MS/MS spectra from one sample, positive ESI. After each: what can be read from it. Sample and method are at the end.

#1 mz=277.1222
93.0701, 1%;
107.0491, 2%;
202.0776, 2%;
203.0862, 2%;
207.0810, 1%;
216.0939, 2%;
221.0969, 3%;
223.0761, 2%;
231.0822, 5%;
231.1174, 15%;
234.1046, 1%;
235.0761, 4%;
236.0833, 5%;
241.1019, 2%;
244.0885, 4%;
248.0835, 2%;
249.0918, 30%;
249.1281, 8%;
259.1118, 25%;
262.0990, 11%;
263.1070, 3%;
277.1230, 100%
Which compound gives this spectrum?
Ion formula C19H17O2+; adduct and structure open. Observed at 506 s.
Possible structures for C19H18O3 [M+H-H2O]+ (probability): CC12c3ccc4c(c3C(=O)c3occ(c31)CCC2O)CCC4 0.06 | O=C1C=CCCc2ccc(O)c(c2)-c2cc(ccc2O)CC1 0.04 | something else 0.90
Fragment ions: m/z 277.1230 C19H17O2+ (precursor) | m/z 263.1070 C18H15O2+ loss of CH2 | m/z 262.0990 C18H14O2+• | m/z 259.1118 C19H15O+ loss of H2O | m/z 249.1281 C18H17O+ loss of CO | m/z 249.0918 C17H13O2+ loss of C2H4 | m/z 244.0885 C18H12O+• | m/z 241.1019 C19H13+ loss of 2 H2O | m/z 236.0833 C16H12O2+• | m/z 235.0761 C16H11O2+ loss of C3H6 | m/z 231.1174 C18H15+ loss of CH2O2 | m/z 223.0761 C15H11O2+ loss of C4H6 | m/z 221.0969 C16H13O+ loss of C3H4O | m/z 207.0810 C15H11O+ loss of C4H6O | m/z 203.0862 C16H11+ loss of C3H6O2 | m/z 107.0491 C7H7O+ | m/z 93.0701 C7H9+

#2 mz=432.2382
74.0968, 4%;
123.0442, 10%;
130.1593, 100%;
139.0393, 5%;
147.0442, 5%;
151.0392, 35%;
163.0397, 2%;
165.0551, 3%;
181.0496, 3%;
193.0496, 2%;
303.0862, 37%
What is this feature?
Tentative composition C24H34NO6+. Observed at 506 s.
Fragment ions: m/z 303.0862 C16H15O6+ | m/z 151.0392 C8H7O3+ | m/z 147.0442 C9H7O2+ | m/z 139.0393 C7H7O3+ | m/z 130.1593 C8H20N+ | m/z 123.0442 C7H7O2+

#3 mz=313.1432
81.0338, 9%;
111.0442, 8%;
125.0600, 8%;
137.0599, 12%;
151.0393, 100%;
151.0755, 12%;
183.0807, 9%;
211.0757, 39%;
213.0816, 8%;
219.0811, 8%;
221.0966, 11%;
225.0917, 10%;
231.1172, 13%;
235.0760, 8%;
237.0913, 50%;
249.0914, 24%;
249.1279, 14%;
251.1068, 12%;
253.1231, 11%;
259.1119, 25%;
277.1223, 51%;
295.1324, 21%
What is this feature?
Ion formula C19H21O4+; adduct and structure open. Observed at 507 s.
Fragment ions: m/z 295.1324 C19H19O3+ loss of H2O | m/z 277.1223 C19H17O2+ loss of 2 H2O | m/z 259.1119 C19H15O+ loss of 3 H2O | m/z 253.1231 C17H17O2+ loss of C2H4O2 | m/z 251.1068 C17H15O2+ loss of C2H6O2 | m/z 249.1279 C18H17O+ loss of CH2O2 + H2O | m/z 249.0914 C17H13O2+ loss of C2H8O2 | m/z 237.0913 C16H13O2+ loss of C3H8O2 | m/z 235.0760 C16H11O2+ loss of C3H10O2 | m/z 231.1172 C18H15+ loss of CH6O4 | m/z 225.0917 C15H13O2+ loss of C4H8O2 | m/z 221.0966 C16H13O+ loss of C3H8O3 | m/z 219.0811 C16H11O+ loss of C3H10O3 | m/z 211.0757 C14H11O2+ | m/z 183.0807 C13H11O+ | m/z 151.0755 C9H11O2+ | m/z 151.0393 C8H7O3+ | m/z 137.0599 C8H9O2+ | m/z 125.0600 C7H9O2+ | m/z 111.0442 C6H7O2+ | m/z 81.0338 C5H5O+

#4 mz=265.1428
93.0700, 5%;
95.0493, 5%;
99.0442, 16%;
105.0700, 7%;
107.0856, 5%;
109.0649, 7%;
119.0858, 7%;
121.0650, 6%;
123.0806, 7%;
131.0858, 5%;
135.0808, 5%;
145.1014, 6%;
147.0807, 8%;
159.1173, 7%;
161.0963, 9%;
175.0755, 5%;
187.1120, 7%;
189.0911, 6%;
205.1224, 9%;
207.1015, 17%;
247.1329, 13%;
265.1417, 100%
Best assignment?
No confident match or formula. Observed at 507 s.

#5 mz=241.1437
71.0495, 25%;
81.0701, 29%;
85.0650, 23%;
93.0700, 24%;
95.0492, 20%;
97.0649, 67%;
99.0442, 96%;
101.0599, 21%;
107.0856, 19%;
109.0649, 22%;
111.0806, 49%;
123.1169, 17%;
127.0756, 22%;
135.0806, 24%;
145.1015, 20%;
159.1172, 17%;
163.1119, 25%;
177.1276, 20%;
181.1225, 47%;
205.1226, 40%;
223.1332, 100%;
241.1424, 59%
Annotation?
Ion formula C13H21O4+; adduct and structure open. Observed at 507 s.
Possible structures for C13H20O4 [M+H]+ (probability): tridecane-2,5,8,11-tetrone, CCC(=O)CCC(=O)CCC(=O)CCC(C)=O 0.10 | tridecane-2,5,8,12-tetrone, CC(=O)CCCC(=O)CCC(=O)CCC(C)=O 0.06 | tridecane-2,5,9,12-tetrone, CC(=O)CCC(=O)CCCC(=O)CCC(C)=O 0.06 | something else 0.78
Fragment ions: m/z 241.1424 C13H21O4+ (precursor) | m/z 223.1332 C13H19O3+ loss of H2O | m/z 205.1226 C13H17O2+ loss of 2 H2O | m/z 181.1225 C11H17O2+ loss of C2H4O2 | m/z 177.1276 C12H17O+ loss of CH2O2 + H2O | m/z 163.1119 C11H15O+ loss of C2H6O3 | m/z 159.1172 C12H15+ loss of CH6O4 | m/z 145.1015 C11H13+ loss of C2H8O4 | m/z 135.0806 C9H11O+ | m/z 127.0756 C7H11O2+ | m/z 123.1169 C9H15+ | m/z 111.0806 C7H11O+ | m/z 109.0649 C7H9O+ | m/z 107.0856 C8H11+ | m/z 101.0599 C5H9O2+ | m/z 99.0442 C5H7O2+ | m/z 97.0649 C6H9O+ | m/z 95.0492 C6H7O+ | m/z 93.0700 C7H9+ | m/z 85.0650 C5H9O+ | m/z 81.0701 C6H9+ | m/z 71.0495 C4H7O+

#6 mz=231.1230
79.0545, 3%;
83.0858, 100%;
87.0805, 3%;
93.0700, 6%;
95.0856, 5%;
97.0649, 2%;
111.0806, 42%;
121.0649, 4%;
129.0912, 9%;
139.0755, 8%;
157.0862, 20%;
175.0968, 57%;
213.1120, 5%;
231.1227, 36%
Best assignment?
Ion formula C11H19O5+; adduct and structure open. Observed at 508 s.
Possible structures for C11H18O5 [M+H]+ (probability): 8-(oxiran-2-ylmethoxy)-8-oxooctanoic acid, O=C(O)CCCCCCC(=O)OCC1CO1 0.24 | O=C1CCCCCCC(=O)OC(CO)CO1 (in silico) 0.03 | something else 0.73
Fragment ions: m/z 231.1227 C11H19O5+ (precursor) | m/z 213.1120 C11H17O4+ loss of H2O | m/z 175.0968 C8H15O4+ loss of C3H4O | m/z 157.0862 C8H13O3+ loss of C3H6O2 | m/z 139.0755 C8H11O2+ loss of C3H8O3 | m/z 129.0912 C7H13O2+ | m/z 111.0806 C7H11O+ | m/z 95.0856 C7H11+ | m/z 93.0700 C7H9+ | m/z 83.0858 C6H11+

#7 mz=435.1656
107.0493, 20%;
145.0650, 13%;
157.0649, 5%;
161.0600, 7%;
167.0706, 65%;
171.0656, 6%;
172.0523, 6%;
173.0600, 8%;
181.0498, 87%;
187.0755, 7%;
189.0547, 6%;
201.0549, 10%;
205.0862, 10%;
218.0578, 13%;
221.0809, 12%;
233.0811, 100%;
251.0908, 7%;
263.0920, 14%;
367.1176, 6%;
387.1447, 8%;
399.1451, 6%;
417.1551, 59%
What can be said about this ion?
Ion C22H27O9+, likely [M+H]+ of C22H26O9; structure open. Likely class: Furanoid lignans. Observed at 508 s.
Possible structures for C22H26O9 [M+H]+ (probability): Ciwujiatone, COc1cc(C(=O)C2COC(c3cc(OC)c(O)c(OC)c3)C2CO)cc(OC)c1O 0.45 | COc1cc(C2OCC3C2COC3(O)c2cc(OC)c(O)c(OC)c2)cc(OC)c1O (in silico) 0.03 | something else 0.52
Fragment ions: m/z 417.1551 C22H25O8+ loss of H2O | m/z 399.1451 C22H23O7+ loss of 2 H2O | m/z 387.1447 C21H23O7+ loss of CH4O2 | m/z 367.1176 C21H19O6+ loss of CH8O3 | m/z 263.0920 C14H15O5+ | m/z 233.0811 C13H13O4+ | m/z 221.0809 C12H13O4+ | m/z 218.0578 C12H10O4+• | m/z 205.0862 C12H13O3+ | m/z 201.0549 C12H9O3+ | m/z 189.0547 C11H9O3+ | m/z 187.0755 C12H11O2+ | m/z 181.0498 C9H9O4+ | m/z 173.0600 C11H9O2+ | m/z 171.0656 C8H11O4+ | m/z 167.0706 C9H11O3+ | m/z 161.0600 C10H9O2+ | m/z 157.0649 C11H9O+ | m/z 145.0650 C10H9O+ | m/z 107.0493 C7H7O+

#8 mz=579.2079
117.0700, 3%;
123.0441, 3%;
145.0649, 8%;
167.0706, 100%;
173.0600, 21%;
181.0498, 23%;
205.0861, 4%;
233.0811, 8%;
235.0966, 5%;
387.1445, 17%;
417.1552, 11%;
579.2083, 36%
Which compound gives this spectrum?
Ion formula C28H35O13+; adduct and structure open. Observed at 509 s.
Fragment ions: m/z 579.2083 C28H35O13+ (precursor) | m/z 417.1552 C22H25O8+ | m/z 387.1445 C21H23O7+ | m/z 235.0966 C13H15O4+ | m/z 233.0811 C13H13O4+ | m/z 205.0861 C12H13O3+ | m/z 181.0498 C9H9O4+ | m/z 173.0600 C11H9O2+ | m/z 167.0706 C9H11O3+ | m/z 145.0649 C10H9O+

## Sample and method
Source: Solanum lycopersicum
Acquired on: Q Exactive
Extract: methanol-water (1:1)
Material: Seed
Method: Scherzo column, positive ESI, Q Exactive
Title: Tomato Endophyte Positive Mode
